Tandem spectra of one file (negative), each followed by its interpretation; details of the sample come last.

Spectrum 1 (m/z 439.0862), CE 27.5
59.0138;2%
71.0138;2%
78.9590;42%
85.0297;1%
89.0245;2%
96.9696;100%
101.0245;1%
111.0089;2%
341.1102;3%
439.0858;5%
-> Ion C12H24O15P-, likely [M-H]- of C12H25O15P; structure open. Estimated probability 0.98.
Peak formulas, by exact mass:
78.9590 O3P-
96.9696 H2O4P-
439.0858 precursor
Chance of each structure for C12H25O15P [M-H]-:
O=P(O)(O)OC(O)C(O)C(O)C(O)C(O)COC1OC(CO)C(O)C(O)C1O (in silico), p=0.07
O=P(O)(O)OCC(O)C(O)C(O)C(O)C(O)OCC1OC(O)C(O)C(O)C1O (in silico), p=0.03
something else, p=0.90

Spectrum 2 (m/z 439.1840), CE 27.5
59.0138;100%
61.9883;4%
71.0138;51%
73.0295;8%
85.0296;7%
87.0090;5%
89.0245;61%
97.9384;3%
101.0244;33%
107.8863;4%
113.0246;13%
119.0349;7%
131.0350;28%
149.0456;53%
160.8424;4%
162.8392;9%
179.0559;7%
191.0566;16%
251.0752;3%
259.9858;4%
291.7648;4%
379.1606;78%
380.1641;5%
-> Ion formula C18H31O12-; adduct and structure open. Estimated probability 1.00.
Peak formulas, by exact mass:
59.0138 C2H3O2-
71.0138 C3H3O2-
73.0295 C3H5O2-
85.0296 C4H5O2-
87.0090 C3H3O3-
89.0245 C3H5O3-
101.0244 C4H5O3-
113.0246 C5H5O3-
119.0349 C4H7O4-
131.0350 C5H7O4-
149.0456 C5H9O5-
179.0559 C6H11O6-
191.0566 C7H11O6-
379.1606 C16H27O10-

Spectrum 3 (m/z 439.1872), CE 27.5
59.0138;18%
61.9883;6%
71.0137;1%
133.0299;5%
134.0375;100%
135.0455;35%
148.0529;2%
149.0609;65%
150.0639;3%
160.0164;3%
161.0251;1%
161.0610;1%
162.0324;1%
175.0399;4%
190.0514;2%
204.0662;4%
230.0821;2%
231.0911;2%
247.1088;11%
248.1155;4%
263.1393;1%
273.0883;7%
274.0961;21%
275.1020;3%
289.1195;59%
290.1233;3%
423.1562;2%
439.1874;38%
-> C24H28N2O6, [M-H]-: Diferuloyl putrescine or an isomer (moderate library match). c1(OC)cc(C=CC(=O)NCCCCNC(=O)C=Cc2ccc(O)c(OC)c2)ccc1O.
Peak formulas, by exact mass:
134.0375 C8H6O2-•
135.0455 C8H7O2-
149.0609 C9H9O2-
161.0610 C10H9O2-
175.0399 C10H7O3-
190.0514 C10H8NO3-
247.1088 C13H15N2O3-
274.0961 C14H14N2O4-•
289.1195 C15H17N2O4-
439.1874 precursor

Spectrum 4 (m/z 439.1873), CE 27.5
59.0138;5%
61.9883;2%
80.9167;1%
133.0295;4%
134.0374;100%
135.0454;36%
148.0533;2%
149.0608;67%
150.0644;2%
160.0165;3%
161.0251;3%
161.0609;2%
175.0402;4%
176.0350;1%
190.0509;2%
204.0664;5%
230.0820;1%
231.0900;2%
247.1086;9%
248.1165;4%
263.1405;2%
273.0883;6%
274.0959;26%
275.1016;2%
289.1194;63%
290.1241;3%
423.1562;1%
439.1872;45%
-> C24H28N2O6, [M-H]-: Diferuloyl putrescine or an isomer (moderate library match). COc1cc(C=CC(=O)NCCCCNC(=O)C=Cc2ccc(O)c(OC)c2)ccc1O.
Peak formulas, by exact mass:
134.0374 C8H6O2-•
135.0454 C8H7O2-
149.0608 C9H9O2-
161.0609 C10H9O2-
175.0402 C10H7O3-
190.0509 C10H8NO3-
247.1086 C13H15N2O3-
274.0959 C14H14N2O4-•
289.1194 C15H17N2O4-
439.1872 precursor

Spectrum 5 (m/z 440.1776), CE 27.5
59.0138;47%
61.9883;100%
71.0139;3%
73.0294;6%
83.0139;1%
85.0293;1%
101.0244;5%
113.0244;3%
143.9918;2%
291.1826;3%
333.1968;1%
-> Precursor ion composition C17H30NO12-; no structure assigned.
Peak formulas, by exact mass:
59.0138 C2H3O2-
73.0294 C3H5O2-
101.0244 C4H5O3-

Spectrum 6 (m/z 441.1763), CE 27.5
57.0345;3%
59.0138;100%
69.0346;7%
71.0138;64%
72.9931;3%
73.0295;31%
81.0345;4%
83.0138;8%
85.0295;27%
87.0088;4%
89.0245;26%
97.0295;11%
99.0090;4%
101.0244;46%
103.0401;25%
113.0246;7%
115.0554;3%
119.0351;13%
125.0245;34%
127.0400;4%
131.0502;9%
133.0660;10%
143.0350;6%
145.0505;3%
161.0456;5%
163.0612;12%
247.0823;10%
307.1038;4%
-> Ion C21H29O10-, likely [M-H]- of C21H30O10; structure open. Estimated probability 0.98.
Peak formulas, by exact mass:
59.0138 C2H3O2-
69.0346 C4H5O-
71.0138 C3H3O2-
73.0295 C3H5O2-
83.0138 C4H3O2-
85.0295 C4H5O2-
89.0245 C3H5O3-
97.0295 C5H5O2-
101.0244 C4H5O3-
103.0401 C4H7O3-
113.0246 C5H5O3-
119.0351 C4H7O4-
125.0245 C6H5O3-
131.0502 C9H7O-
133.0660 C9H9O-
143.0350 C6H7O4-
161.0456 C6H9O5-
163.0612 C6H11O5-
247.0823 C10H15O7-
307.1038 C12H19O9-

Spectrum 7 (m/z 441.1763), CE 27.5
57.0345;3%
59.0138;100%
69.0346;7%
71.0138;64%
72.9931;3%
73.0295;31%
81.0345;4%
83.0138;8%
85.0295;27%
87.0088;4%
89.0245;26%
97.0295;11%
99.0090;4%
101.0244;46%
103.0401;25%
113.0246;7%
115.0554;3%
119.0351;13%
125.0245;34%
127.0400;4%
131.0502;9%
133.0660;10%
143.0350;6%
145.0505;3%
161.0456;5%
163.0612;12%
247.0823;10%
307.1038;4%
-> Ion C21H29O10-, likely [M-H]- of C21H30O10; structure open. Estimated probability 0.98.
Peak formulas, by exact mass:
59.0138 C2H3O2-
69.0346 C4H5O-
71.0138 C3H3O2-
73.0295 C3H5O2-
83.0138 C4H3O2-
85.0295 C4H5O2-
89.0245 C3H5O3-
97.0295 C5H5O2-
101.0244 C4H5O3-
103.0401 C4H7O3-
113.0246 C5H5O3-
119.0351 C4H7O4-
125.0245 C6H5O3-
131.0502 C9H7O-
133.0660 C9H9O-
143.0350 C6H7O4-
161.0456 C6H9O5-
163.0612 C6H11O5-
247.0823 C10H15O7-
307.1038 C12H19O9-

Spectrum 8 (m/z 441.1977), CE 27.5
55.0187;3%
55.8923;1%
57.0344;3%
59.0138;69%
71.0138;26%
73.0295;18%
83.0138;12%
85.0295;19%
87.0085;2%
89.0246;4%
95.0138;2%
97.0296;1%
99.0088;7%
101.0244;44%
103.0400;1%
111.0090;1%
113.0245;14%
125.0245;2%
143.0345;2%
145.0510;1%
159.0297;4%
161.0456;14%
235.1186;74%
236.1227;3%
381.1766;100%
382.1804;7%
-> Ion formula C18H33O12-; adduct and structure open. Estimated probability 1.00.
Peak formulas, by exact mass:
59.0138 C2H3O2-
71.0138 C3H3O2-
73.0295 C3H5O2-
83.0138 C4H3O2-
85.0295 C4H5O2-
99.0088 C4H3O3-
101.0244 C4H5O3-
113.0245 C5H5O3-
159.0297 C6H7O5-
161.0456 C6H9O5-
235.1186 C10H19O6-
381.1766 C16H29O10-

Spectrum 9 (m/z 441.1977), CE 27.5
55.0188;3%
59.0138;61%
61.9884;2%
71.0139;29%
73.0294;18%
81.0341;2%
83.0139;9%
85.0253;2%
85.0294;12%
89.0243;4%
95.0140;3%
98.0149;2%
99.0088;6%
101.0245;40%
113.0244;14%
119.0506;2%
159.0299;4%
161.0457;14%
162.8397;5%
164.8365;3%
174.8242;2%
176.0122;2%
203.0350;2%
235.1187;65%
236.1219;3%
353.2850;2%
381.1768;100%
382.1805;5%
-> Ion formula C18H33O12-; adduct and structure open. Estimated probability 1.00.
Peak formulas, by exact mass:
59.0138 C2H3O2-
71.0139 C3H3O2-
73.0294 C3H5O2-
83.0139 C4H3O2-
85.0294 C4H5O2-
99.0088 C4H3O3-
101.0245 C4H5O3-
113.0244 C5H5O3-
159.0299 C6H7O5-
161.0457 C6H9O5-
235.1187 C10H19O6-
381.1768 C16H29O10-

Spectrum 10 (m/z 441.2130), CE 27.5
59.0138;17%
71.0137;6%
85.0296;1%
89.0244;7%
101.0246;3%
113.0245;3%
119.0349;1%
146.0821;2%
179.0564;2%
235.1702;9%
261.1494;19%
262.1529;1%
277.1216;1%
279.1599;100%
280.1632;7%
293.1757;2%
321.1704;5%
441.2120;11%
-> Ion C22H33O9-, likely [M-H]- of C22H34O9; structure open. Estimated probability 0.98.
Peak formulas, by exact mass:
59.0138 C2H3O2-
71.0137 C3H3O2-
89.0244 C3H5O3-
235.1702 C15H23O2-
261.1494 C16H21O3-
279.1599 C16H23O4-
321.1704 C18H25O5-
441.2120 precursor

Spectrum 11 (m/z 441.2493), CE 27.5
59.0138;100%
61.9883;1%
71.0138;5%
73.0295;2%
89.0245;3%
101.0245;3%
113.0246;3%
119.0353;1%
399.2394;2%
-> Ion formula C23H37O8-; adduct and structure open. Estimated probability 0.98.
Peak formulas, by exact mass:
59.0138 C2H3O2-
71.0138 C3H3O2-

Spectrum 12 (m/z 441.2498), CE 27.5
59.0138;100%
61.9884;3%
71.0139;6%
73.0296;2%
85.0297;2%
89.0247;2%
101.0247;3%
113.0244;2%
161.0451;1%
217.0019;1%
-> Ion C23H37O8-, likely [M-H]- of C23H38O8; structure open. Estimated probability 0.93.
Peak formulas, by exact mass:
59.0138 C2H3O2-
71.0139 C3H3O2-

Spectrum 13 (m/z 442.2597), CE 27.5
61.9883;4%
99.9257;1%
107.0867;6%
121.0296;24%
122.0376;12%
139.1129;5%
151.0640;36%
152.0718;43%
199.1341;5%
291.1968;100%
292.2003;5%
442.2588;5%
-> Ion formula probably C26H36NO5-. Estimated probability 0.71.
Peak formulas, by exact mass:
107.0867 C8H11-
121.0296 C7H5O2-
122.0376 C7H6O2-•
139.1129 C9H15O-
151.0640 C8H9NO2-•
152.0718 C8H10NO2-
199.1341 C11H19O3-
291.1968 C18H27O3-
442.2588 precursor

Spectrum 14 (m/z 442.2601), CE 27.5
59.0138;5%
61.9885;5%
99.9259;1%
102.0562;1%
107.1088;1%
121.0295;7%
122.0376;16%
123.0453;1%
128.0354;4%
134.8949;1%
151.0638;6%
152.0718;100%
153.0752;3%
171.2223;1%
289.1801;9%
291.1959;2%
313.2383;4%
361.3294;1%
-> Ion C26H36NO5-, likely [M-H]- of C26H37NO5; structure open. Estimated probability 0.90.
Peak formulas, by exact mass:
59.0138 C2H3O2-
121.0295 C7H5O2-
122.0376 C7H6O2-•
128.0354 C5H6NO3-
152.0718 C8H10NO2-

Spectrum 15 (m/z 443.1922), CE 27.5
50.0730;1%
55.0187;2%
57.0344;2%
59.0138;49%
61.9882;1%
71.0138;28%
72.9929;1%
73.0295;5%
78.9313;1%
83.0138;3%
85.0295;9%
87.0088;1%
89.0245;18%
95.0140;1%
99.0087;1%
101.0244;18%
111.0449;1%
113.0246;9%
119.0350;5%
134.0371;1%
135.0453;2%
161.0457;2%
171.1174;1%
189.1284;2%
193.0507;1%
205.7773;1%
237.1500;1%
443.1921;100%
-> Ion C21H31O10-, likely [M-H]- of C21H32O10; structure open. Estimated probability 0.98.
Peak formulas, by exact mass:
59.0138 C2H3O2-
71.0138 C3H3O2-
73.0295 C3H5O2-
83.0138 C4H3O2-
85.0295 C4H5O2-
89.0245 C3H5O3-
101.0244 C4H5O3-
113.0246 C5H5O3-
119.0350 C4H7O4-
189.1284 C13H17O-
443.1921 precursor
Chance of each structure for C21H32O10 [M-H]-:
dihydrophaseic acid 4-O-glucoside, CC(C=CC1(O)C2(C)COC1(C)CC(OC1OC(CO)C(O)C(O)C1O)C2)=CC(=O)O, p=0.16
something else, p=0.84

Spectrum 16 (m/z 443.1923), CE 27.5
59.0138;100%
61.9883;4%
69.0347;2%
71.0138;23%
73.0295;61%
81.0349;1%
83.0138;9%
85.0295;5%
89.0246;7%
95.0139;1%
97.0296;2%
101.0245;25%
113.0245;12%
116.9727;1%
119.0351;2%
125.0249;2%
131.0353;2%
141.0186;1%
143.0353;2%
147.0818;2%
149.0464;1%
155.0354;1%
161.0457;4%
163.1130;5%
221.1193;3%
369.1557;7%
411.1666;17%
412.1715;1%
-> Ion C21H31O10-, likely [M-H]- of C21H32O10; structure open. Estimated probability 0.96.
Peak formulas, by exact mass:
59.0138 C2H3O2-
71.0138 C3H3O2-
73.0295 C3H5O2-
83.0138 C4H3O2-
85.0295 C4H5O2-
89.0246 C3H5O3-
101.0245 C4H5O3-
113.0245 C5H5O3-
163.1130 C11H15O-
369.1557 C18H25O8-
411.1666 C20H27O9-

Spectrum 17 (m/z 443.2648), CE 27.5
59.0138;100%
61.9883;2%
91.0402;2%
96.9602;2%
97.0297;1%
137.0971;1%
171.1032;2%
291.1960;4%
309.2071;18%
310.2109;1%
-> Ion formula C23H39O8-; adduct and structure open. Estimated probability 0.95.
Peak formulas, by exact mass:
59.0138 C2H3O2-
309.2071 C18H29O4-

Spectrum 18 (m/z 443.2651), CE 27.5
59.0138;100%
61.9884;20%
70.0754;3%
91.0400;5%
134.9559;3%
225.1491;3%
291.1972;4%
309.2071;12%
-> Ion formula C23H39O8-; adduct and structure open. Estimated probability 0.95.
Peak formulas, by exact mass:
59.0138 C2H3O2-
91.0400 C3H7O3-
309.2071 C18H29O4-

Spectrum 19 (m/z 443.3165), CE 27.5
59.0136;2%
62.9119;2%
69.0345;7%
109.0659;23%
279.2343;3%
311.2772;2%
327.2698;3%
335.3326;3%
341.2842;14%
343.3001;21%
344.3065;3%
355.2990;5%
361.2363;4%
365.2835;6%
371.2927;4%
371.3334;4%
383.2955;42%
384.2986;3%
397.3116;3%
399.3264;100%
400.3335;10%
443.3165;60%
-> Ion formula C28H43O4-; adduct and structure open. Estimated probability 1.00.
Peak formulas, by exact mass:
69.0345 C4H5O-
109.0659 C7H9O-
343.3001 C24H39O-
371.3334 C26H43O-
383.2955 C26H39O2-
399.3264 C27H43O2-
443.3165 precursor

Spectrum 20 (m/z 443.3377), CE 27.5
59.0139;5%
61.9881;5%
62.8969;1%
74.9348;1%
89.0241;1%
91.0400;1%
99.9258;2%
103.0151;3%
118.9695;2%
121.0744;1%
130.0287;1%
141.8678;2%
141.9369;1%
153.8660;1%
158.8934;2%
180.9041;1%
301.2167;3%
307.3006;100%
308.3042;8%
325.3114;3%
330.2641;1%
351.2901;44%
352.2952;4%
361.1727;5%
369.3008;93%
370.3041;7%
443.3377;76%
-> Ion formula C25H47O6-; adduct and structure open. Estimated probability 1.00.
Peak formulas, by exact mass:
59.0139 C2H3O2-
307.3006 C21H39O-
351.2901 C22H39O3-
369.3008 C22H41O4-
443.3377 precursor

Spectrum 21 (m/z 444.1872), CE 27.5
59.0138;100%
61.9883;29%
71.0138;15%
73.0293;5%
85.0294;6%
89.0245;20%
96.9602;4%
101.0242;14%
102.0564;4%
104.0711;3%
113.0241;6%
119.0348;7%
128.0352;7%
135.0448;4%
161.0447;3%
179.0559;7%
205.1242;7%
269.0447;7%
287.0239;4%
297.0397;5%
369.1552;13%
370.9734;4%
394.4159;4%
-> Ion formula C20H30NO10-; adduct and structure open. Estimated probability 0.93.
Peak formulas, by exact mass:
59.0138 C2H3O2-
71.0138 C3H3O2-
73.0293 C3H5O2-
85.0294 C4H5O2-
89.0245 C3H5O3-
101.0242 C4H5O3-
113.0241 C5H5O3-
119.0348 C4H7O4-
128.0352 C5H6NO3-
179.0559 C6H11O6-
205.1242 C13H17O2-
369.1552 C18H25O8-

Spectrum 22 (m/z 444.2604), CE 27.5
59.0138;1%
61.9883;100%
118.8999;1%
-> Ion formula C22H38NO8-; adduct and structure open. Estimated probability 0.90.

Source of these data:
Organism listed for the study: Sagittaria trifolia
Acquired on: Q Exactive
Study: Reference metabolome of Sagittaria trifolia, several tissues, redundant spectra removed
